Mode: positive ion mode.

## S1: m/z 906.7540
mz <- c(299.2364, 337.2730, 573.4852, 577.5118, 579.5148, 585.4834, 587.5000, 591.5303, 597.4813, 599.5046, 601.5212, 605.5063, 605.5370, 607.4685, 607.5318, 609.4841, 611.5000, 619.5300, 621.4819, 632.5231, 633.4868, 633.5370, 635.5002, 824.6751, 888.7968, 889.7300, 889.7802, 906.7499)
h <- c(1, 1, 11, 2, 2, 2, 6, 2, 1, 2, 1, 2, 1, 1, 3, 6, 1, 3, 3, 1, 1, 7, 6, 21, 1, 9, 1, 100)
ann <- c("C21H31O+", "C21H37O3+", "C37H65O4+", NA, "C40H67O2+", NA, "C38H67O4+", "C38H71O4+", NA, "C39H67O4+", "C39H69O4+", NA, NA, "C40H63O4+", "C38H71O5+", "C40H65O4+", "C40H67O4+", "C39H71O5+", NA, "C39H70NO5+", "C42H65O4+", NA, "C42H67O4+", "C52H90NO6+ (loss of C6H10)", NA, "C58H97O6+ (loss of NH3)", NA, "C58H100NO6+ precursor")
The ion is C58H100NO6+. Likely class: Glycerolipids. tR 9.9 min.

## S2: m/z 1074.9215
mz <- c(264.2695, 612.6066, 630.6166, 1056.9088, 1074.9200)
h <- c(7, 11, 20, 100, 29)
ann <- c("C18H34N+", "C42H78NO+", "C42H80NO2+", "C66H122NO8+ (loss of H2O)", "C66H124NO9+ precursor")
Likely formula C66H123NO9 ([M+H]+, ion C66H124NO9+). Likely class: Sphingolipids. tR 9.9 min.
Possible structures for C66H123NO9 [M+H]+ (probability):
- CCCCCCC=CCCCCCCCCCC(=O)OC1C(OCC(NC(=O)CCCCCCCCCCCCCC=CCCCCCCCC)C(O)C=CCCCCCCCCCCCCC)OC(CO)C(O)C1O (in silico) (17%)
- not listed (83%)

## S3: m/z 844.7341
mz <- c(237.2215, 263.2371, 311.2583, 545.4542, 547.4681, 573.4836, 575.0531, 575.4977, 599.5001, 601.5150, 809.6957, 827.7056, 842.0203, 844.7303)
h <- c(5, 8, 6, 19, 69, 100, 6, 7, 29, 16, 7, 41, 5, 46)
ann <- c("C16H29O+", "C18H31O+", "C19H35O3+", "C35H61O4+", "C35H63O4+", "C37H65O4+", NA, NA, "C39H67O4+", "C39H69O4+", NA, NA, NA, "C53H98NO6+ precursor")
The ion is C53H98NO6+. Likely class: Glycerolipids. tR 10.0 min.

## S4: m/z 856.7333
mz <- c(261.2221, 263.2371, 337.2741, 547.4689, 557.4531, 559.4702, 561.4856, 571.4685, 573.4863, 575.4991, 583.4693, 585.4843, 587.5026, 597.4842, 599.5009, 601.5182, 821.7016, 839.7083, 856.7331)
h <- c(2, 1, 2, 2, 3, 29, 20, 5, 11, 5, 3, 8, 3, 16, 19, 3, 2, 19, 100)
ann <- c("C18H29O+", "C18H31O+", "C21H37O3+", "C35H63O4+", "C36H61O4+", "C36H63O4+", "C36H65O4+", "C37H63O4+", "C37H65O4+", NA, "C38H63O4+", "C38H65O4+", "C38H67O4+", "C39H65O4+", "C39H67O4+", "C39H69O4+", "C54H93O5+ (loss of H2O + NH3)", "C54H95O6+ (loss of NH3)", "C54H98NO6+ precursor")
triacylglycerol; TG 51:5; C54H94O6; [M+NH4]+. tR 10.0 min.

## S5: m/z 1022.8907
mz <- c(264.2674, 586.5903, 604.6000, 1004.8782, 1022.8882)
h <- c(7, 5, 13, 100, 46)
ann <- c("C18H34N+", "C40H76NO+", "C40H78NO2+", "C62H118NO8+ (loss of H2O)", "C62H120NO9+ precursor")
Likely formula C62H119NO9 ([M+H]+, ion C62H120NO9+). Likely class: Sphingolipids. tR 9.9 min.
Possible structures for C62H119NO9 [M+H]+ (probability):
- CCCCCCCCCCCCCC=CC(O)C(COC1OC(CO)C(O)C(O)C1OC(=O)CCCCCCCCCCCCCCC)NC(=O)CCCCCCCCCCCCCCCCCCCCC (in silico) (20%)
- CCCCCCCCCCCCCC=CC(O)C(COC1OC(COC(=O)CCCCCCCCCCCCCCC)C(O)C(O)C1O)NC(=O)CCCCCCCCCCCCCCCCCCCCC (in silico) (4%)
- not listed (76%)

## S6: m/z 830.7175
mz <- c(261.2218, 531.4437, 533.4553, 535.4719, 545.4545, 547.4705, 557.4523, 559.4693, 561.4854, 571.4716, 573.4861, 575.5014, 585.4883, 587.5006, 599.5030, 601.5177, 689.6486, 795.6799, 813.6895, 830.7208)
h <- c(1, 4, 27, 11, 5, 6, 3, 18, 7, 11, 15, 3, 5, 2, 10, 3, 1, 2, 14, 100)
ann <- c("C18H29O+", "C34H59O4+", "C34H61O4+", "C34H63O4+", "C35H61O4+", "C35H63O4+", NA, "C36H63O4+", "C36H65O4+", "C37H63O4+", "C37H65O4+", "C37H67O4+", "C38H65O4+", "C38H67O4+", "C39H67O4+", "C39H69O4+", "C45H85O4+", NA, NA, "C52H96NO6+ precursor")
The ion is C52H96NO6+. Likely class: Glycerolipids. tR 9.9 min.

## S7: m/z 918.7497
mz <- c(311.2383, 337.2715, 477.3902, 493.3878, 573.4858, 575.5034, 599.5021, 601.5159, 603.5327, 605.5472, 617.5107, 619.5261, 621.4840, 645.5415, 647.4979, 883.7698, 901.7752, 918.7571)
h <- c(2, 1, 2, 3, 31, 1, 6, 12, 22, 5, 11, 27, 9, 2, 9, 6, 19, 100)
ann <- c("C22H31O+", "C21H37O3+", NA, NA, "C37H65O4+", "C37H67O4+", "C39H67O4+", "C39H69O4+", "C39H71O4+", "C39H73O4+", "C39H69O5+", "C39H71O5+", "C41H65O4+", "C41H73O5+", NA, NA, NA, "C59H100NO6+ precursor")
Lipid: TG 56:9 (C59H96O6, [M+NH4]+). tR 9.9 min.

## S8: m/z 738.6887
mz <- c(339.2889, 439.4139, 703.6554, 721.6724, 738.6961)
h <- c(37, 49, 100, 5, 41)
ann <- c("C21H39O3+", "C28H55O3+", "C46H87O4+ (loss of H2O + NH3)", "C46H89O5+ (loss of NH3)", "C46H92NO5+ precursor")
Likely formula C46H88O5 ([M+NH4]+, ion C46H92NO5+). Likely class: Glycerolipids. tR 9.9 min.

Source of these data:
Organism or sample type: Mus musculus
This injection: health: diabetic; genotype: db/db diabetic; material: Sciatic Nerve; method: positive ion mode
Data set: Metabolomics Workbench ST000667 - GNPS - Diabetic Microvascular Plasma/Tissue Comparison
